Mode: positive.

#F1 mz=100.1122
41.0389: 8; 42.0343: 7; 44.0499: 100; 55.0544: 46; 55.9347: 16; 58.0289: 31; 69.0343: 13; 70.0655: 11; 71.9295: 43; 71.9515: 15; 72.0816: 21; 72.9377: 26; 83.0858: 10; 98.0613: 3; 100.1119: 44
Ion C6H14N+, likely [M+H]+ of C6H13N; structure open.
Annotated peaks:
  m/z 100.1119 C6H14N+ precursor
  m/z 83.0858 C6H11+ (loss of NH3)
  m/z 72.0816 C4H10N+ (loss of C2H4)
  m/z 70.0655 C4H8N+ (loss of C2H6)
  m/z 55.0544 C4H7+ (loss of C2H7N)
  m/z 44.0499 C2H6N+ (loss of C4H8)
  m/z 42.0343 C2H4N+ (loss of C4H10)
  m/z 41.0389 C3H5+ (loss of C3H9N)
Structure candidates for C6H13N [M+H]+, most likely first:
  0.13 CC1CCCCN1
  0.06 Cyclohexylamine, NC1CCCCC1
  0.03 2,5-dimethylpyrrolidine, CC1CCC(C)N1
  0.78 something else

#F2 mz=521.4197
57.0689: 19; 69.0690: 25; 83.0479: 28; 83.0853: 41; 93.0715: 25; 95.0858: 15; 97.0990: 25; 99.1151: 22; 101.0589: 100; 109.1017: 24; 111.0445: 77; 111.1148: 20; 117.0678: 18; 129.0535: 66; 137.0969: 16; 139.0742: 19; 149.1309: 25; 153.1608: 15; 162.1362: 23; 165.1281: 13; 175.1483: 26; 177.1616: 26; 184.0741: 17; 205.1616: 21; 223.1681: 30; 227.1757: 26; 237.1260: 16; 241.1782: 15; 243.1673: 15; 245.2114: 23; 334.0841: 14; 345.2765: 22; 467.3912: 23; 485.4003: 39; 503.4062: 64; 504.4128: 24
Tentative composition C32H57O5+.
Annotated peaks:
  m/z 504.4128 C32H56O4+•
  m/z 503.4062 C32H55O4+ (loss of H2O)
  m/z 485.4003 C32H53O3+ (loss of 2 H2O)
  m/z 345.2765 C23H37O2+
  m/z 245.2114 C14H29O3+
  m/z 241.1782 C14H25O3+
  m/z 237.1260 C17H17O+
  m/z 223.1681 C14H23O2+
  m/z 175.1483 C13H19+
  m/z 139.0742 C8H11O2+
  m/z 129.0535 C6H9O3+
  m/z 111.0445 C6H7O2+
  m/z 109.1017 C8H13+
  m/z 101.0589 C5H9O2+
  m/z 95.0858 C7H11+
  m/z 83.0853 C6H11+
  m/z 69.0690 C5H9+
  m/z 57.0689 C4H9+

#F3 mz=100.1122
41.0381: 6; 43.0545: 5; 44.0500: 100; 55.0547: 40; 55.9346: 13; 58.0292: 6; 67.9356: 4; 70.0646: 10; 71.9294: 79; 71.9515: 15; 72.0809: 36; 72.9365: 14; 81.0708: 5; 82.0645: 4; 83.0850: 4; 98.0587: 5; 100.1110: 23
Ion C6H14N+, likely [M+H]+ of C6H13N; structure open.
Annotated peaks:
  m/z 100.1110 C6H14N+ precursor
  m/z 83.0850 C6H11+ (loss of NH3)
  m/z 72.0809 C4H10N+ (loss of C2H4)
  m/z 70.0646 C4H8N+ (loss of C2H6)
  m/z 55.0547 C4H7+ (loss of C2H7N)
  m/z 44.0500 C2H6N+ (loss of C4H8)
  m/z 43.0545 C3H7+ (loss of C3H7N)
  m/z 41.0381 C3H5+ (loss of C3H9N)
Structure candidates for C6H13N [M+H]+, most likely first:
  0.23 CC1CCCCN1
  0.06 4-Methylpiperidine, CC1CCNCC1
  0.05 Hexamethyleneimine, C1CCCNCC1
  0.05 Cyclohexylamine, NC1CCCCC1
  0.61 something else

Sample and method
Sample origin: Homo sapiens
Mass spectrometer: 6545 Q-TOF LC/MS
Title: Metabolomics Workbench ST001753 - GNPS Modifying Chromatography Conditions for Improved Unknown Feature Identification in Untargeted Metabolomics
Keywords: GNPS
